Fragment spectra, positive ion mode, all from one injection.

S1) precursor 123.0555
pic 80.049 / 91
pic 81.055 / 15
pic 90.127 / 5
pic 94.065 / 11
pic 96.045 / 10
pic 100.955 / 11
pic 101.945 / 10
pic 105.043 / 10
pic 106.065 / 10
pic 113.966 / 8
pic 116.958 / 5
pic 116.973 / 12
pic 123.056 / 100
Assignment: C6H7N2O+; most likely C6H6N2O as [M+H]+. No structure assigned. Retention time: 8.9 min.
Possible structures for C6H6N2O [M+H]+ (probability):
  Nicotinamide, NC(=O)c1cccnc1: 10%
  other: 90%
Fragment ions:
  80.049: C5H6N+ loss of HNCO
  96.045: C5H6NO+ loss of HCN
  123.056: C6H7N2O+ (precursor)

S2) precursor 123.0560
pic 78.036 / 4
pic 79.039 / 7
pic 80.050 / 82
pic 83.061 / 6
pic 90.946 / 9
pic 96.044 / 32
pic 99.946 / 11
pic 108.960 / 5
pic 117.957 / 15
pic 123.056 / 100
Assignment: [M+H]+ of C6H6N2O: Nicotinamide, NC(=O)c1cccnc1. Likely class: Pyridines and derivatives. Retention time: 9.0 min.
Possible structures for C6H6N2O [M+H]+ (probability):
  Nicotinamide, NC(=O)c1cccnc1: 95%
  other: 5%
Fragment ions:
  78.036: C5H4N+ loss of CH3NO
  80.050: C5H6N+ loss of HNCO
  96.044: C5H6NO+ loss of HCN
  123.056: C6H7N2O+ (precursor)

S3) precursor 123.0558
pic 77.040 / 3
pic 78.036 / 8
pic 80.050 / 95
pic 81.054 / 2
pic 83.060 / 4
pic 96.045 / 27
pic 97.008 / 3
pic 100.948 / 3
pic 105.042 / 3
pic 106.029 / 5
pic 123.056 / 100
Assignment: Neutral formula C6H6N2O ([M+H]+); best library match Nicotinamide, SMILES N=C(O)c1cccnc1. Ambiguous: Isonicotinamide (NC(=O)c1ccncc1) fits too. (Organoheterocyclic compounds / Pyridines and derivatives). Retention time: 9.5 min.
Fragment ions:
  80.050: C5H6N+ loss of HNCO
  96.045: C5H6NO+ loss of HCN
  106.029: C6H4NO+ loss of NH3
  123.056: C6H7N2O+ (precursor)

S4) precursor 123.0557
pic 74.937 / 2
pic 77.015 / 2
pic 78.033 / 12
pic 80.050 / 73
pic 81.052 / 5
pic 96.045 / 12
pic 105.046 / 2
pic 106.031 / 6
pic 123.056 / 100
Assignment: [M+H]+ of C6H6N2O: Nicotinamide, NC(=O)c1cccnc1. Likely class: Pyridines and derivatives. Retention time: 9.6 min.
Possible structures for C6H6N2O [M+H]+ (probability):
  Nicotinamide, NC(=O)c1cccnc1: 90%
  other: 10%
Fragment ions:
  78.033: C5H4N+ loss of CH3NO
  80.050: C5H6N+ loss of HNCO
  96.045: C5H6NO+ loss of HCN
  106.031: C6H4NO+ loss of NH3
  123.056: C6H7N2O+ (precursor)

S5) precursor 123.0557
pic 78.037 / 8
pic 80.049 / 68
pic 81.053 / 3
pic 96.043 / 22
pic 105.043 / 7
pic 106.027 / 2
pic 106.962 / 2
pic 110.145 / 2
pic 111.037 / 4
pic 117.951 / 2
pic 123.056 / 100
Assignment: [M+H]+ of C6H6N2O: Nicotinamide, NC(=O)c1cccnc1. Likely class: Pyridines and derivatives. Retention time: 9.6 min.
Possible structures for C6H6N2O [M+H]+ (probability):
  Nicotinamide, NC(=O)c1cccnc1: 91%
  other: 9%
Fragment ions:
  80.049: C5H6N+ loss of HNCO
  96.043: C5H6NO+ loss of HCN
  105.043: C6H5N2+ loss of H2O
  123.056: C6H7N2O+ (precursor)

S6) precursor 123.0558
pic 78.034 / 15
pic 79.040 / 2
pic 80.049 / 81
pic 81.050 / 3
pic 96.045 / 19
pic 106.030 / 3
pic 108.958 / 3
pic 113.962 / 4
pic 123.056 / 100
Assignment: [M+H]+ of C6H6N2O: Nicotinamide, NC(=O)c1cccnc1. Retention time: 9.7 min.
Possible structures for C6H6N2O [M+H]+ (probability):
  Nicotinamide, NC(=O)c1cccnc1: 90%
  other: 10%
Fragment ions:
  78.034: C5H4N+ loss of CH3NO
  80.049: C5H6N+ loss of HNCO
  96.045: C5H6NO+ loss of HCN
  123.056: C6H7N2O+ (precursor)

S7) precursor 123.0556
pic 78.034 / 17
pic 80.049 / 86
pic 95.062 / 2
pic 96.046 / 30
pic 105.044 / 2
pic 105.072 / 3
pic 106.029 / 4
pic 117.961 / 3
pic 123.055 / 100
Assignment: [M+H]+ of C6H6N2O: Nicotinamide, NC(=O)c1cccnc1. Likely class: Pyridines and derivatives. Retention time: 10.1 min.
Possible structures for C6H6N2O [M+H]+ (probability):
  Nicotinamide, NC(=O)c1cccnc1: 90%
  other: 10%
Fragment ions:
  78.034: C5H4N+ loss of CH3NO
  80.049: C5H6N+ loss of HNCO
  96.046: C5H6NO+ loss of HCN
  106.029: C6H4NO+ loss of NH3
  123.055: C6H7N2O+ (precursor)

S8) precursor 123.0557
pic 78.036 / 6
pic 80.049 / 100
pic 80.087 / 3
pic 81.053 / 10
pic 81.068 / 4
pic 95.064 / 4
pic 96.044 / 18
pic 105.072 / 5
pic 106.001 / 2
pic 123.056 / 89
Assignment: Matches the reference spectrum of Nicotinamide. Formula C6H6N2O, ion [M+H]+, structure N=C(O)c1cccnc1. Alternative with the same formula: Isonicotinamide (NC(=O)c1ccncc1). (Pyridines and derivatives). Retention time: 10.2 min.
Fragment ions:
  78.036: C5H4N+ loss of CH3NO
  80.049: C5H6N+ loss of HNCO
  96.044: C5H6NO+ loss of HCN
  123.056: C6H7N2O+ (precursor)

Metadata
Mass spectrometer: maXis
Preparation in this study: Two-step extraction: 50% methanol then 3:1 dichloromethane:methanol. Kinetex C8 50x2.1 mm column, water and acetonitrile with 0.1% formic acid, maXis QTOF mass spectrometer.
Sample: run type: pooled QC
Study: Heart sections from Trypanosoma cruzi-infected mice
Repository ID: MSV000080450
